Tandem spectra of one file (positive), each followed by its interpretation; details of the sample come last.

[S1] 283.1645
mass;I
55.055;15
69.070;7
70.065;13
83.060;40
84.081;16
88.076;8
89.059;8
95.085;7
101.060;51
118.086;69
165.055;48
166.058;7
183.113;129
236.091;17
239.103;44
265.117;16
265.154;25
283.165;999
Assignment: Formula only (level 4): C14H22N2O4, [M+H]+. tR 2.6 min.
Peaks: 55.055 C4H7+ | 69.070 C5H9+ | 70.065 C4H8N+ | 83.060 C4H7N2+ | 84.081 C5H10N+ | 88.076 C4H10NO+ | 95.085 C7H11+ | 101.060 C5H9O2+ | 118.086 C5H12NO2+ | 165.055 C9H9O3+ | 183.113 C9H15N2O2+ | 239.103 C11H15N2O4+ loss of C3H8 | 265.154 C14H21N2O3+ loss of H2O | 283.165 precursor

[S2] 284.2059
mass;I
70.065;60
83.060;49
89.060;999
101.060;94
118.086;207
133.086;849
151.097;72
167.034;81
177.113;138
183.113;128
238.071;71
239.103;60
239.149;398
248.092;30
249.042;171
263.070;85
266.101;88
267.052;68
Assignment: Ion formula C12H30NO6+; adduct and structure open. tR 2.6 min.
Peaks: 89.060 C4H9O2+ | 101.060 C5H9O2+ | 133.086 C6H13O3+ | 151.097 C6H15O4+ | 239.149 C10H23O6+ loss of C2H7N

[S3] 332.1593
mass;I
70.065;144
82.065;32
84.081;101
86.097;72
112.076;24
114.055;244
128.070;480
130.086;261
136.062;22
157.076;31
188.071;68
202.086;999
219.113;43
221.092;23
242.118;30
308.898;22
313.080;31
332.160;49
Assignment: Likely formula C17H21N3O4 ([M+H]+, ion C17H22N3O4+). tR 2.7 min.
Peaks: 70.065 C4H8N+ | 84.081 C5H10N+ | 86.097 C5H12N+ | 114.055 C5H8NO2+ | 128.070 C6H10NO2+ | 130.086 C6H12NO2+ | 188.071 C11H10NO2+ | 202.086 C12H12NO2+ | 219.113 C12H15N2O2+ | 332.160 precursor

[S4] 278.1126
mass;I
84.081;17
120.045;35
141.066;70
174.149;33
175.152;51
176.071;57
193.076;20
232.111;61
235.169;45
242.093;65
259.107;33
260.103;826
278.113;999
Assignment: Likely formula C13H15N3O4 ([M+H]+, ion C13H16N3O4+). tR 2.8 min.
Peaks: 120.045 C7H6NO+ | 141.066 C6H9N2O2+ | 176.071 C10H10NO2+ | 242.093 C13H12N3O2+ loss of 2 H2O | 260.103 C13H14N3O3+ loss of H2O | 278.113 precursor

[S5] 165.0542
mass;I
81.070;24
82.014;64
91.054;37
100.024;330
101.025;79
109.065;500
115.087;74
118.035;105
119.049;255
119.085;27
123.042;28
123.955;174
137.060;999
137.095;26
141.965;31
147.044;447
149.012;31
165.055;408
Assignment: Ion formula C9H9O3+; adduct and structure open. tR 2.8 min.
Peaks: 109.065 C7H9O+ loss of C2O2 | 119.049 C8H7O+ loss of CH2O2 | 137.060 C8H9O2+ loss of CO | 147.044 C9H7O2+ loss of H2O | 165.055 precursor

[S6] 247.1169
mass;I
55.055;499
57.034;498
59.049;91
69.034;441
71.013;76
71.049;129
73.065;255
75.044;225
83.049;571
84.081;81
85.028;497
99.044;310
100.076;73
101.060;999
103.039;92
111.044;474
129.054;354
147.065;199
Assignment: Ion formula probably C11H19O6+. tR 2.8 min.
Peaks: 55.055 C4H7+ | 57.034 C3H5O+ | 59.049 C3H7O+ | 69.034 C4H5O+ | 71.013 C3H3O2+ | 71.049 C4H7O+ | 73.065 C4H9O+ | 75.044 C3H7O2+ | 83.049 C5H7O+ | 85.028 C4H5O2+ | 99.044 C5H7O2+ | 101.060 C5H9O2+ | 103.039 C4H7O3+ | 111.044 C6H7O2+ | 129.054 C6H9O3+ | 147.065 C6H11O4+

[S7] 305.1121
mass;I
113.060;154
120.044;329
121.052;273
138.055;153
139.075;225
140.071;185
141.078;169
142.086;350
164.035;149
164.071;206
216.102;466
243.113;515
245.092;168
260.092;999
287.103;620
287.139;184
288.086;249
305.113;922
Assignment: Ion formula C15H17N2O5+; adduct and structure open. tR 2.9 min.
Peaks: 113.060 C6H9O2+ | 120.044 C7H6NO+ | 121.052 C7H7NO+• | 138.055 C7H8NO2+ | 139.075 C8H11O2+ | 140.071 C7H10NO2+ | 142.086 C7H12NO2+ | 164.035 C8H6NO3+ | 164.071 C9H10NO2+ | 216.102 C13H14NO2+ loss of C2H3NO3 | 243.113 C14H15N2O2+ loss of CH2O3 | 245.092 C13H13N2O3+ loss of C2H4O2 | 260.092 C14H14NO4+ loss of CH3NO | 287.103 C15H15N2O4+ loss of H2O | 288.086 C15H14NO5+ loss of NH3 | 305.113 precursor

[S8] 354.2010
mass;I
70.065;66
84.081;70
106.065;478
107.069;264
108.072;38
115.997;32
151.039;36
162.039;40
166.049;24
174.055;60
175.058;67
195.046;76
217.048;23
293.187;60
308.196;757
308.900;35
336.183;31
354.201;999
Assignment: Ion formula probably C17H28N3O5+. Another ion of the same compound would help confirm this. tR 2.9 min.
Peaks: 70.065 C4H8N+ | 84.081 C5H10N+ | 106.065 C7H8N+ | 151.039 C8H7O3+ | 162.039 C5H8NO5+ | 174.055 C10H8NO2+ | 293.187 C16H25N2O3+ loss of CH3NO2 | 308.196 C16H26N3O3+ loss of CH2O2 | 354.201 precursor

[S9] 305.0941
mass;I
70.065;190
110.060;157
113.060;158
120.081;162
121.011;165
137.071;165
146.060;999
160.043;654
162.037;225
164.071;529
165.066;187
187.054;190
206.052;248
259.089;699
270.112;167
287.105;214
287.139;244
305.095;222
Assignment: Likely formula C15H16N2O3S ([M+H]+, ion C15H17N2O3S+). tR 2.9 min.
Peaks: 70.065 C4H8N+ | 110.060 C6H8NO+ | 113.060 C6H9O2+ | 120.081 C8H10N+ | 121.011 C7H5S+ | 137.071 C7H9N2O+ | 146.060 C9H8NO+ | 160.043 C6H10NO2S+ | 162.037 C9H8NS+ | 164.071 C9H10NO2+ | 165.066 C8H9N2O2+ | 187.054 C7H11N2O2S+ | 206.052 C10H10N2OS+• | 259.089 C14H15N2OS+ loss of CH2O2 | 305.095 precursor
Candidates, with the chance of each: CC1(C)SC2C(N=Cc3ccccc3)C(=O)N2C1C(=O)O as [M+H]+ (in silico) 0.15 | CC1(C)SC2N(C(=O)C2(N)C(O)c2ccccc2)C1C(=O)O as [M+H-H2O]+ 0.07 | something else 0.78

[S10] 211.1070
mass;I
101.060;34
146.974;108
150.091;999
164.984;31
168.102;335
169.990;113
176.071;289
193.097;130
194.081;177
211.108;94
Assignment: Likely formula C10H14N2O3 ([M+H]+, ion C10H15N2O3+). tR 3.0 min.
Peaks: 150.091 C9H12NO+ loss of CH3NO2 | 168.102 C9H14NO2+ loss of HNCO | 176.071 C10H10NO2+ loss of H2O + NH3 | 193.097 C10H13N2O2+ loss of H2O | 194.081 C10H12NO3+ loss of NH3 | 211.108 precursor

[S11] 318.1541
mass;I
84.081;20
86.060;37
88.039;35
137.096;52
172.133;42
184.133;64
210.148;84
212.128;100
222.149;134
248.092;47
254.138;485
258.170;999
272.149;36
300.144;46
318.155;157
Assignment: Ion formula probably C14H24NO7+. tR 3.0 min.
Peaks: 137.096 C9H13O+ | 172.133 C9H18NO2+ | 184.133 C10H18NO2+ | 210.148 C12H20NO2+ | 212.128 C11H18NO3+ | 222.149 C13H20NO2+ loss of CH4O5 | 248.092 C13H14NO4+ loss of CH10O3 | 254.138 C13H20NO4+ loss of CH2O2 + H2O | 300.144 C14H22NO6+ loss of H2O | 318.155 precursor

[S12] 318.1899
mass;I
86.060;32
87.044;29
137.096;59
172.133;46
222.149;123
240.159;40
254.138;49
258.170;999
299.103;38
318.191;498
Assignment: Likely formula C15H27NO6 ([M+H]+, ion C15H28NO6+). Class: Carboxylic acids and derivatives. tR 3.0 min.
Peaks: 137.096 C9H13O+ | 172.133 C9H18NO2+ | 222.149 C13H20NO2+ loss of C2H8O4 | 254.138 C13H20NO4+ loss of C2H8O2 | 258.170 C13H24NO4+ loss of C2H4O2 | 318.191 precursor

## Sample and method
Source: Equus quagga boehmi
Mass spectrometer: Q Exactive
Preparation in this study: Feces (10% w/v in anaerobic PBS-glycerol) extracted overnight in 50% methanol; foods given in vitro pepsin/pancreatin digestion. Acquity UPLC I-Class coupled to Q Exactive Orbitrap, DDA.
Extract: 50% methanol
Method: LC-MS/MS, Q Exactive, DDA
Material: feces
Dataset: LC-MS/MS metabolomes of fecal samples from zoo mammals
